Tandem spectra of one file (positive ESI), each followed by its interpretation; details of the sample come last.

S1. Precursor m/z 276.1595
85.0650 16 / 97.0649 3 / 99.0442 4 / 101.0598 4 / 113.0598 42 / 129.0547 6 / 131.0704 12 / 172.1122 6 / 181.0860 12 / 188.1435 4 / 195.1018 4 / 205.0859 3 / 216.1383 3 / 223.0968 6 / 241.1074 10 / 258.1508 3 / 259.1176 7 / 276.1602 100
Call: Main product ions: 181.0860 C10H13O3+, 172.1122 C12H14N+, 131.0704 C6H11O3+, 129.0547 C6H9O3+, 113.0598 C6H9O2+, 85.0650 C5H9O+. The ion is C16H22NO3+. Estimated probability 0.99. RT 2.5 min.

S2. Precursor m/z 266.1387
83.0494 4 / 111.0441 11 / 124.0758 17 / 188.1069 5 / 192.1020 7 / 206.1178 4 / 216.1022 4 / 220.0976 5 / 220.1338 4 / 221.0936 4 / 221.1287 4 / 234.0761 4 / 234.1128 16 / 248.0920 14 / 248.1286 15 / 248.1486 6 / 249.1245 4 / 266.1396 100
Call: Fragment formulas: 248.1286 C14H18NO3+, 234.1128 C13H16NO3+, 124.0758 C7H10NO+, 111.0441 C6H7O2+. The ion is C14H20NO4+. Estimated probability 0.99. RT 2.5 min.

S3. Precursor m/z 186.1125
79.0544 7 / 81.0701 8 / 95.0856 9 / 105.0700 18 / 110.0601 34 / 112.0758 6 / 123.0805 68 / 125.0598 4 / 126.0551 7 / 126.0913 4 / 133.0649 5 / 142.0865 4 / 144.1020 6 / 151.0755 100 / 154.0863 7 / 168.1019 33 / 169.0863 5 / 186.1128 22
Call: The ion is C9H16NO3+. Estimated probability 1.00. RT 2.5 min.

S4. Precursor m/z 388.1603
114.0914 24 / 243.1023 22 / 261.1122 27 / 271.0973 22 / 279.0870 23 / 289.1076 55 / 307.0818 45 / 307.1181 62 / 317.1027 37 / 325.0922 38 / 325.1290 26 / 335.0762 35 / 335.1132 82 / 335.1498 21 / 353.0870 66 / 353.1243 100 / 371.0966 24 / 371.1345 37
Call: Fragments: 353.1243 C17H21O8+, 335.1132 C17H19O7+, 307.1181 C16H19O6+, 289.1076 C16H17O5+. The ion is C17H26NO9+. Estimated probability 1.00. RT 2.6 min.

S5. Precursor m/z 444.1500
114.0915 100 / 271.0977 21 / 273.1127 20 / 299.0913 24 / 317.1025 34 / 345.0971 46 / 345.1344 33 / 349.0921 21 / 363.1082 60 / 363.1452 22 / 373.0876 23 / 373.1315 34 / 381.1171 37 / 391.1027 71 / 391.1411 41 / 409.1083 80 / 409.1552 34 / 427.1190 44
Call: Assigned ions: 391.1027 C19H19O9+, 363.1082 C18H19O8+, 345.0971 C18H17O7+. The ion is C19H26NO11+. Estimated probability 1.00. RT 2.6 min.

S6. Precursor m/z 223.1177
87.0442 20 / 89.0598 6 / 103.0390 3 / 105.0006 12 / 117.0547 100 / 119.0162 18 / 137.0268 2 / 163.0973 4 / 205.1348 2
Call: Fragment formulas: 117.0547 C5H9O3+, 89.0598 C4H9O2+, 87.0442 C4H7O2+. C9H19O6+; most likely C9H18O6 as [M+H]+. No structure assigned. Class: Carboxylic acids and derivatives. Estimated probability 0.97. RT 2.6 min.
Chance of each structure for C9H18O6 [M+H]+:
  methyl 2-[2-[2-(2-hydroxyethoxy)ethoxy]ethoxy]acetate, COC(=O)COCCOCCOCCO: 0.22
  2-[2-(2-hydroxyethoxy)ethoxy]ethyl 2-methoxyacetate, COCC(=O)OCCOCCOCCO: 0.12
  not listed: 0.66

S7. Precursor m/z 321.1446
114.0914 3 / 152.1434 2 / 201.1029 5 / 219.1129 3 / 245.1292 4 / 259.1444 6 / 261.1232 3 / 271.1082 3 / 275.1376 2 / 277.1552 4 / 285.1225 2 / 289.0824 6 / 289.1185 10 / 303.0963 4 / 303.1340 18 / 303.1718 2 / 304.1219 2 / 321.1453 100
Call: Main product ions: 303.1340 C16H19N2O4+, 289.1185 C15H17N2O4+, 259.1444 C15H19N2O2+. The ion is C16H21N2O5+. Estimated probability 1.00. RT 2.6 min.

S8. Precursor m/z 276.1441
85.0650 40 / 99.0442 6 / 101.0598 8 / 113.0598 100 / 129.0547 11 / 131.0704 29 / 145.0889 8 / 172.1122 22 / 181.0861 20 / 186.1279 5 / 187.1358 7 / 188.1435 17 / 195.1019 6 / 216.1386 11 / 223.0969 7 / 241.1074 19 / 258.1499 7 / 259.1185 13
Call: Main product ions: 259.1185 C12H19O6+, 241.1074 C12H17O5+, 181.0861 C10H13O3+, 131.0704 C6H11O3+, 113.0598 C6H9O2+, 85.0650 C5H9O+. C12H22NO6+; most likely C12H18O6 as [M+NH4]+. No structure assigned. Estimated probability 0.96. RT 2.7 min.

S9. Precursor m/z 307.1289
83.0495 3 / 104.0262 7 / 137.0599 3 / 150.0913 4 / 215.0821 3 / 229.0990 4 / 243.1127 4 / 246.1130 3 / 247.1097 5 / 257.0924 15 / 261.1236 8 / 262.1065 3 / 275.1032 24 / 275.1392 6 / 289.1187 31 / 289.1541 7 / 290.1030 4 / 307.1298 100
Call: Main product ions: 290.1030 C15H16NO5+, 289.1187 C15H17N2O4+, 275.1032 C14H15N2O4+, 261.1236 C14H17N2O3+, 257.0924 C14H13N2O3+, 150.0913 C9H12NO+. The ion is C15H19N2O5+. Estimated probability 1.00. RT 2.7 min.

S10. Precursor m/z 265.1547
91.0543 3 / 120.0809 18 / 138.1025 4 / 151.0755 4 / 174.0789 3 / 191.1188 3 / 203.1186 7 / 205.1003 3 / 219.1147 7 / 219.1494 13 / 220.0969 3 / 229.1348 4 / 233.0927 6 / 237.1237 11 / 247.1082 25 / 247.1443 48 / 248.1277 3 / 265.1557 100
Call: Fragment formulas: 247.1443 C14H19N2O2+, 237.1237 C12H17N2O3+, 219.1494 C13H19N2O+, 120.0809 C8H10N+. C14H21N2O3+; most likely C14H20N2O3 as [M+H]+. No structure assigned. Class: Carboxylic acids and derivatives. Estimated probability 0.95. RT 2.7 min.

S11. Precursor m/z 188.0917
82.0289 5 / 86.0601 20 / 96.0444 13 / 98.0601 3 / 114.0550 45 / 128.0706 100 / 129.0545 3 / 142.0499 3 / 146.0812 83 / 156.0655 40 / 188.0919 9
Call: Main product ions: 146.0812 C6H12NO3+, 128.0706 C6H10NO2+, 114.0550 C5H8NO2+. The ion is C8H14NO4+. Estimated probability 1.00. RT 2.7 min.

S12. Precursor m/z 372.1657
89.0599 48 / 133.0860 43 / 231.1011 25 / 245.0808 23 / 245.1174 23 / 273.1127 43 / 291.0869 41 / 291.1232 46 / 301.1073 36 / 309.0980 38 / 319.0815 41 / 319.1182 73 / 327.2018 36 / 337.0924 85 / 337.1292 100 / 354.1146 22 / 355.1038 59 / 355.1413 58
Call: The ion is C17H26NO8+. Estimated probability 1.00. RT 2.7 min.

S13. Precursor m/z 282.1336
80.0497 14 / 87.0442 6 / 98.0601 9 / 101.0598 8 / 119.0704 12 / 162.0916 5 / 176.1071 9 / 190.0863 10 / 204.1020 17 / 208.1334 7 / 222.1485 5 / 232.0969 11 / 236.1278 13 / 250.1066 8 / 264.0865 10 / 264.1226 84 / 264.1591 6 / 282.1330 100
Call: Assigned ions: 264.1226 C14H18NO4+, 204.1020 C12H14NO2+. C14H20NO5+; most likely C14H19NO5 as [M+H]+. No structure assigned. Estimated probability 0.92. RT 2.8 min.

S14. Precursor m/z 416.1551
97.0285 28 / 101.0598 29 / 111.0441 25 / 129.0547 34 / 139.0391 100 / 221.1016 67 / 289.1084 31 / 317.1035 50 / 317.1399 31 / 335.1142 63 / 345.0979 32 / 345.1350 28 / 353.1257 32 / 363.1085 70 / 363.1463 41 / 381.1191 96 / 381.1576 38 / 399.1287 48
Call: Fragments: 381.1191 C18H21O9+, 139.0391 C7H7O3+. C18H26NO10+; most likely C18H22O10 as [M+NH4]+. No structure assigned. Estimated probability 0.96. RT 2.8 min.

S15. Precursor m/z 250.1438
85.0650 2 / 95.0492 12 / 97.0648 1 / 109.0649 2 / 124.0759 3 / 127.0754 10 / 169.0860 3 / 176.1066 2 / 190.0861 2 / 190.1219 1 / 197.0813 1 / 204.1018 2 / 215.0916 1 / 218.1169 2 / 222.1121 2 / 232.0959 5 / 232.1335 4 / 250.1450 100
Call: The ion is C14H20NO3+. Estimated probability 0.99. RT 2.8 min.

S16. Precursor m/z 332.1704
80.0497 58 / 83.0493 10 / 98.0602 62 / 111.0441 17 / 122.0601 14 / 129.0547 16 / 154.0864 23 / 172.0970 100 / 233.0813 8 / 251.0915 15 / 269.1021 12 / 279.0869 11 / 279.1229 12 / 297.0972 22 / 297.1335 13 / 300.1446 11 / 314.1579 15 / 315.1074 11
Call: Peaks explained: 172.0970 C8H14NO3+, 154.0864 C8H12NO2+, 129.0547 C6H9O3+, 111.0441 C6H7O2+, 98.0602 C5H8NO+, 80.0497 C5H6N+. The ion is C15H26NO7+. Estimated probability 0.98. RT 2.8 min.

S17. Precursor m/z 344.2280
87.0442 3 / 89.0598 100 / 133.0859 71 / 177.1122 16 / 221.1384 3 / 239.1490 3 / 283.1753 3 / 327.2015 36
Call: Assigned ions: 133.0859 C6H13O3+, 89.0598 C4H9O2+. [M+NH4]+ of C14H30O8: heptaethylene glycol, OCCOCCOCCOCCOCCOCCOCCO. Class: Organooxygen compounds. Estimated probability 0.96. RT 2.8 min.
Chance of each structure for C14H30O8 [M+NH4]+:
  heptaethylene glycol, OCCOCCOCCOCCOCCOCCOCCO: 0.96
  not listed: 0.04

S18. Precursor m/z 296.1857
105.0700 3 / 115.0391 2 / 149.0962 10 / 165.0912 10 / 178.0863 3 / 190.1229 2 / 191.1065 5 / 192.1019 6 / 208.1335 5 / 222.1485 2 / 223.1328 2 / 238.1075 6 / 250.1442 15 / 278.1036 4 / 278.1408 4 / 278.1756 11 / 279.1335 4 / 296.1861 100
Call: Peaks explained: 278.1756 C16H24NO3+, 250.1442 C14H20NO3+, 238.1075 C12H16NO4+, 192.1019 C11H14NO2+, 165.0912 C10H13O2+, 149.0962 C10H13O+. The ion is C16H26NO4+. Estimated probability 1.00. RT 2.9 min.

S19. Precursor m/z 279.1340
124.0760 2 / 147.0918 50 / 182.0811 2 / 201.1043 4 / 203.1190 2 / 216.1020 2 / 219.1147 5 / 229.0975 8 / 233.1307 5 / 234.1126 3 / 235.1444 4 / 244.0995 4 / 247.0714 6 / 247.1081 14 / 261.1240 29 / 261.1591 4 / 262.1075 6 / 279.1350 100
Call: The ion is C14H19N2O4+. Estimated probability 0.95. RT 2.9 min.

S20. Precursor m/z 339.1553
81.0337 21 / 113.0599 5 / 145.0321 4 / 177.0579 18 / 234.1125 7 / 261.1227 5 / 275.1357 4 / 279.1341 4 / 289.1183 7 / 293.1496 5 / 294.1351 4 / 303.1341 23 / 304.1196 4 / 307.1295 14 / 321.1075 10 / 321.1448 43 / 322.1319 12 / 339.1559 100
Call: Fragments: 321.1448 C16H21N2O5+, 303.1341 C16H19N2O4+. Best ion formula, uncertain: C16H23N2O6+. Estimated probability 0.84. RT 2.9 min.

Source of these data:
Instrument: Q Exactive
Study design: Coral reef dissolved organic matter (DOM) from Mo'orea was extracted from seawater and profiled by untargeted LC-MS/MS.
Method: Q Exactive LC-MS/MS, PPL extract
Run type: standard
Data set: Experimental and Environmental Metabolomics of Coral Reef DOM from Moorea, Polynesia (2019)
